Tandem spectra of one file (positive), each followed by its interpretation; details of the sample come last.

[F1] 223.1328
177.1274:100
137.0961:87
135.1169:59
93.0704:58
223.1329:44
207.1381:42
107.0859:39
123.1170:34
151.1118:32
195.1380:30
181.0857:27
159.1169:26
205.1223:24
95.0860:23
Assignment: Ion formula C13H19O3+; adduct and structure open. Confidence 1.00. Retention time: 2.5 min.
Peak assignments: 93.0704: C7H9+; 95.0860: C7H11+; 107.0859: C8H11+; 123.1170: C9H15+; 135.1169: C10H15+ loss of C3H4O3; 137.0961: C9H13O+ loss of C4H6O2; 151.1118: C10H15O+ loss of C3H4O2; 159.1169: C12H15+ loss of CH2O2 + H2O; 177.1274: C12H17O+ loss of CH2O2; 181.0857: C10H13O3+ loss of C3H6; 195.1380: C12H19O2+ loss of CO; 205.1223: C13H17O2+ loss of H2O; 223.1329: precursor

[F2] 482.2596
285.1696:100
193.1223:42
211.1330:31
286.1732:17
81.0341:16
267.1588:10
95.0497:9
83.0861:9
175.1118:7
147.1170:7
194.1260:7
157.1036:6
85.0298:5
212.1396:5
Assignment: Ion C21H40NO11+, likely [M+NH4]+ of C21H36O11; structure open. Confidence 0.98. Retention time: 2.5 min.
Peak assignments: 81.0341: C5H5O+; 83.0861: C6H11+; 95.0497: C6H7O+; 147.1170: C11H15+; 175.1118: C12H15O+; 193.1223: C12H17O2+; 211.1330: C12H19O3+; 285.1696: C15H25O5+

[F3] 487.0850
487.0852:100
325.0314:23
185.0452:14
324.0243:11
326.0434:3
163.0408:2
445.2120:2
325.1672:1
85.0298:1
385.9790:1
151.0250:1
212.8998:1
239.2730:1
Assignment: Hyperoside, O=c1c(OC2OC(CO)C(O)C(O)C2O)c(-c2ccc(O)c(O)c2)oc2cc(O)cc(O)c12 or a close isomer (C21H20O12, [M+Na]+). Likely class: Flavonoids. Confidence 0.93. Retention time: 2.6 min.
Peak assignments: 185.0452: C8H9O5+; 324.0243: C15H9NaO7+•; 325.0314: C15H10NaO7+; 326.0434: C17H10O7+•; 487.0852: precursor
Chance of each structure for C21H20O12 [M+Na]+: Hyperoside, O=c1c(OC2OC(CO)C(O)C(O)C2O)c(-c2ccc(O)c(O)c2)oc2cc(O)cc(O)c12 0.30; Isoquercitroside, O=c1c(OC2OC(C(O)CO)C(O)C2O)c(-c2ccc(O)c(O)c2)oc2cc(O)cc(O)c12 0.09; O=c1c(OC2OC(CO)C(O)C(O)C2O)c(-c2cc(O)cc(O)c2)oc2cc(O)cc(O)c12 0.03; other 0.58

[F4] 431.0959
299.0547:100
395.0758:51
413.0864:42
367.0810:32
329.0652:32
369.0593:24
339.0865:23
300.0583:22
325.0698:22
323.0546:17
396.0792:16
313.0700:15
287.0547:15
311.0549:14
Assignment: Level 3: related to the [M+H-H2O]+ ion of a known compound, O=C1c2c(O)cc(O)cc2OC(c2ccc(O)c(OC3OC(CO)C(O)C(O)C3O)c2)C1O, with -H2O (-18.0106 Da). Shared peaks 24, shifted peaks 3. That gives C21H19O10+. Treat the relationship as a lead only. Retention time: 2.8 min.
Peak assignments: 287.0547: C15H11O6+; 299.0547: C16H11O6+; 311.0549: C17H11O6+; 313.0700: C17H13O6+; 325.0698: C18H13O6+; 329.0652: C17H13O7+; 339.0865: C19H15O6+ loss of C2H4O4; 367.0810: C20H15O7+ loss of CH2O2 + H2O; 395.0758: C21H15O8+ loss of 2 H2O; 413.0864: C21H17O9+ loss of H2O

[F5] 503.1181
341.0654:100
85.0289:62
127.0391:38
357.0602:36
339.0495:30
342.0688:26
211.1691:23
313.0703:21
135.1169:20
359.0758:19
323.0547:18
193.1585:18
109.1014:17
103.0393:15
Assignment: Tentative composition C24H23O12+. Confidence 0.62. Retention time: 3.0 min.
Peak assignments: 85.0289: C4H5O2+; 103.0393: C4H7O3+; 109.1014: C8H13+; 127.0391: C6H7O3+; 135.1169: C10H15+; 313.0703: C17H13O6+; 323.0547: C18H11O6+; 339.0495: C18H11O7+; 341.0654: C18H13O7+; 357.0602: C18H13O8+; 359.0758: C18H15O8+

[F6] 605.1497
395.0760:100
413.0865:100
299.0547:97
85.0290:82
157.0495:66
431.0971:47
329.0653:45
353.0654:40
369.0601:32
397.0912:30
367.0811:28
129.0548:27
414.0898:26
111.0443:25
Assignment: Ion C28H29O15+, likely [M+H]+ of C28H28O15; structure open. Likely class: Flavonoids. Confidence 0.79. Retention time: 3.0 min.
Peak assignments: 85.0290: C4H5O2+; 111.0443: C6H7O2+; 129.0548: C6H9O3+; 157.0495: C7H9O4+; 299.0547: C16H11O6+; 329.0653: C17H13O7+; 353.0654: C19H13O7+; 367.0811: C20H15O7+; 369.0601: C19H13O8+; 395.0760: C21H15O8+; 397.0912: C21H17O8+; 413.0865: C21H17O9+; 431.0971: C21H19O10+

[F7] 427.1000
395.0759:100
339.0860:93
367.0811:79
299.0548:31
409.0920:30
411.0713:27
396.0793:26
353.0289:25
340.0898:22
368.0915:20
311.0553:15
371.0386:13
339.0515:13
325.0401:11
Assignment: Ion formula C22H19O9+; adduct and structure open. Possibly formed in the source. Confidence 0.93. Retention time: 3.1 min.
Peak assignments: 299.0548: C16H11O6+; 311.0553: C17H11O6+; 339.0515: C18H11O7+ loss of C4H8O2; 339.0860: C19H15O6+ loss of C3H4O3; 367.0811: C20H15O7+ loss of C2H4O2; 371.0386: C18H11O9+ loss of C4H8; 395.0759: C21H15O8+ loss of CH4O; 409.0920: C22H17O8+ loss of H2O; 411.0713: C21H15O9+ loss of CH4

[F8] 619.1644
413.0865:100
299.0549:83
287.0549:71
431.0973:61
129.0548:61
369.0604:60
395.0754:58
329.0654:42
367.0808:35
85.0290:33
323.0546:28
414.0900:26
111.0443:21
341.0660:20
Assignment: Ion C29H31O15+, likely [M+H]+ of C29H30O15; structure open. Likely class: Flavonoids. Confidence 0.96. Retention time: 3.1 min.
Peak assignments: 85.0290: C4H5O2+; 111.0443: C6H7O2+; 129.0548: C6H9O3+; 287.0549: C15H11O6+; 299.0549: C16H11O6+; 323.0546: C18H11O6+; 329.0654: C17H13O7+; 341.0660: C18H13O7+; 367.0808: C20H15O7+; 369.0604: C19H13O8+; 395.0754: C21H15O8+; 413.0865: C21H17O9+; 431.0973: C21H19O10+
Chance of each structure for C29H30O15 [M+H]+: CC(=O)OC1C(O)C(C)OC(OC2C(=O)C(O)C(C)OC2c2c(O)cc3oc(-c4ccc(O)c(O)c4)cc(=O)c3c2O)C1O (in silico) 0.12; CC(=O)OC1C(C)OC(OC2C(=O)C(O)C(C)OC2c2c(O)cc3oc(-c4ccc(O)c(O)c4)cc(=O)c3c2O)C(O)C1O (in silico) 0.03; other 0.85

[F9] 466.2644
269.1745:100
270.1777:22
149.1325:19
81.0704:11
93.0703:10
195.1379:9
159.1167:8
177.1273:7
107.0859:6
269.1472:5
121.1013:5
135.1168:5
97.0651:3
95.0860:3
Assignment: Ion C21H40NO10+, likely [M+NH4]+ of C21H36O10; structure open. Confidence 0.97. Retention time: 3.3 min.
Peak assignments: 81.0704: C6H9+; 93.0703: C7H9+; 107.0859: C8H11+; 135.1168: C10H15+; 149.1325: C11H17+; 159.1167: C12H15+; 177.1273: C12H17O+; 195.1379: C12H19O2+; 269.1745: C15H25O4+

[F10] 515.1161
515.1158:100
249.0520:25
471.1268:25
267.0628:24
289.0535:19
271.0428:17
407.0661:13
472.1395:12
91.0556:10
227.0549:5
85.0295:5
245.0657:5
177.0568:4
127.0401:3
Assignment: Ion C23H24NaO12+, likely [M+Na]+ of C23H24O12; structure open. Confidence 0.95. Retention time: 3.3 min.
Peak assignments: 127.0401: C6H7O3+; 227.0549: C10H11O6+; 245.0657: C10H13O7+; 249.0520: C14H10NaO3+; 267.0628: C14H12NaO4+; 271.0428: C9H12NaO8+; 289.0535: C9H14NaO9+; 471.1268: C22H24NaO10+ loss of CO2; 515.1158: precursor
Chance of each structure for C23H24O12 [M+Na]+: O=C(O)CC(=O)OCC1OC(Oc2cccc(O)c2C(=O)OCc2ccccc2)C(O)C(O)C1O (in silico) 0.16; other 0.84

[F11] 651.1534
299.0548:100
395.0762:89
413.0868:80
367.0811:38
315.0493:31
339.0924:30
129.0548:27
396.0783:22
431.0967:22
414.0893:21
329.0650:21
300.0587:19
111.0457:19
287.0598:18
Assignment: Ion C29H31O17+, likely [M+H]+ of C29H30O17; structure open. Confidence 0.97. Retention time: 3.3 min.
Peak assignments: 129.0548: C6H9O3+; 287.0598: C8H15O11+; 299.0548: C16H11O6+; 315.0493: C16H11O7+; 329.0650: C17H13O7+; 339.0924: C12H19O11+; 367.0811: C20H15O7+; 395.0762: C21H15O8+; 413.0868: C21H17O9+; 431.0967: C21H19O10+

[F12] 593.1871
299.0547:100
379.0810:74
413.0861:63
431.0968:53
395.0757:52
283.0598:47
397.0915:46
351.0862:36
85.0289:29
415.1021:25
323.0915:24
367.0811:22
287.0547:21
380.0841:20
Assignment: Ion C28H33O14+, likely [M+H]+ of C28H32O14; structure open. Confidence 0.97. Retention time: 3.3 min.
Peak assignments: 85.0289: C4H5O2+; 283.0598: C16H11O5+; 287.0547: C15H11O6+; 299.0547: C16H11O6+; 323.0915: C19H15O5+; 351.0862: C20H15O6+; 367.0811: C20H15O7+; 397.0915: C21H17O8+; 413.0861: C21H17O9+; 415.1021: C21H19O9+; 431.0968: C21H19O10+

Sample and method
Organism: Zea mays
Instrument: Q-Exactive
Sample metadata: health: healthy; method: Q-Exactive LC-MS/MS
Study: 3D-Maize I
MassIVE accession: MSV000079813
